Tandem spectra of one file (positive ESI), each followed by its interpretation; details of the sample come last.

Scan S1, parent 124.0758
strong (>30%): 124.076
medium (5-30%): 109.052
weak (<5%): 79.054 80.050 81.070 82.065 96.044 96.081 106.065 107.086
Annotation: Likely formula C7H9NO ([M+H]+, ion C7H10NO+). Eluted at 2.2 min.
Peak formulas, by exact mass: 79.054 = C6H7+; 80.050 = C5H6N+; 81.070 = C6H9+; 82.065 = C5H8N+; 96.044 = C5H6NO+; 96.081 = C6H10N+; 106.065 = C7H8N+; 109.052 = C6H7NO+•; 124.076 = C7H10NO+ (precursor)
Possible structures for C7H9NO [M+H]+ (probability): 2-ethylpyridin-3-ol, CCc1ncccc1O (0.06); 5-ethylpyridin-3-ol, CCc1cncc(O)c1 (0.04); other (0.90)

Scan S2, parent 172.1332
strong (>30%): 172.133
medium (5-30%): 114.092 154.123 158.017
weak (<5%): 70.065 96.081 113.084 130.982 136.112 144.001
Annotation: The ion is C9H18NO2+. Eluted at 2.2 min.
Peak formulas, by exact mass: 70.065 = C4H8N+; 96.081 = C6H10N+; 114.092 = C6H12NO+; 136.112 = C9H14N+; 154.123 = C9H16NO+; 172.133 = C9H18NO2+ (precursor)

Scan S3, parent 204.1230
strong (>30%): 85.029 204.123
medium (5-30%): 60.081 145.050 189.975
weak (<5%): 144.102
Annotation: The ion is C9H18NO4+. Likely class: Carboxylic acids and derivatives. Eluted at 2.2 min.
Peak formulas, by exact mass: 60.081 = C3H10N+; 85.029 = C4H5O2+; 144.102 = C7H14NO2+; 145.050 = C6H9O4+; 204.123 = C9H18NO4+ (precursor)

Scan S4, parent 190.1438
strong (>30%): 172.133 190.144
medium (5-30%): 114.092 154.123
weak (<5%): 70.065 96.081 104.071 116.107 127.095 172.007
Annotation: Likely formula C9H19NO3 ([M+H]+, ion C9H20NO3+). Eluted at 2.2 min.
Peak formulas, by exact mass: 96.081 = C6H10N+; 104.071 = C4H10NO2+; 114.092 = C6H12NO+; 154.123 = C9H16NO+; 172.133 = C9H18NO2+; 190.144 = C9H20NO3+ (precursor)

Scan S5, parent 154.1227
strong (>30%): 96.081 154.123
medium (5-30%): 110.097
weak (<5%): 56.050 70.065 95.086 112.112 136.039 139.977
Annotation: The ion is C9H16NO+. Eluted at 2.3 min.
Peak formulas, by exact mass: 56.050 = C3H6N+; 70.065 = C4H8N+; 95.086 = C7H11+; 96.081 = C6H10N+; 110.097 = C7H12N+; 112.112 = C7H14N+; 154.123 = C9H16NO+ (precursor)
Possible structures for C9H15NO [M+H]+ (probability): Pseudopelletierine, CN1C2CCCC1CC(=O)C2 (0.17); other (0.83)

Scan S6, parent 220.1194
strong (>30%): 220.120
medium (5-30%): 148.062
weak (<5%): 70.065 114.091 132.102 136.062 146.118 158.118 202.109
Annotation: The ion is C10H14N5O+. Likely class: Imidazopyrimidines. Eluted at 2.4 min.
Peak formulas, by exact mass: 70.065 = C4H8N+; 114.091 = C6H12NO+; 136.062 = C5H6N5+; 148.062 = C6H6N5+; 202.109 = C10H12N5+; 220.120 = C10H14N5O+ (precursor)

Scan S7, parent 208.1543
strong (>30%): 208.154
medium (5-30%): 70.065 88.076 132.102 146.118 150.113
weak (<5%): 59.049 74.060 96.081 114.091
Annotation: The ion is C9H22NO4+. Eluted at 2.5 min.
Peak formulas, by exact mass: 59.049 = C3H7O+; 70.065 = C4H8N+; 74.060 = C3H8NO+; 88.076 = C4H10NO+; 96.081 = C6H10N+; 114.091 = C6H12NO+; 132.102 = C6H14NO2+; 146.118 = C7H16NO2+; 150.113 = C6H16NO3+; 208.154 = C9H22NO4+ (precursor)

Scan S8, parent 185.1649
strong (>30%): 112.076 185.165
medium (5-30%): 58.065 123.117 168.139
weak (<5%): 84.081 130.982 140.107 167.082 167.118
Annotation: The ion is C10H21N2O+. Eluted at 2.5 min.
Peak formulas, by exact mass: 58.065 = C3H8N+; 84.081 = C5H10N+; 112.076 = C6H10NO+; 123.117 = C9H15+; 140.107 = C8H14NO+; 168.139 = C10H18NO+; 185.165 = C10H21N2O+ (precursor)

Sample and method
MS platform: Q Exactive HF
Run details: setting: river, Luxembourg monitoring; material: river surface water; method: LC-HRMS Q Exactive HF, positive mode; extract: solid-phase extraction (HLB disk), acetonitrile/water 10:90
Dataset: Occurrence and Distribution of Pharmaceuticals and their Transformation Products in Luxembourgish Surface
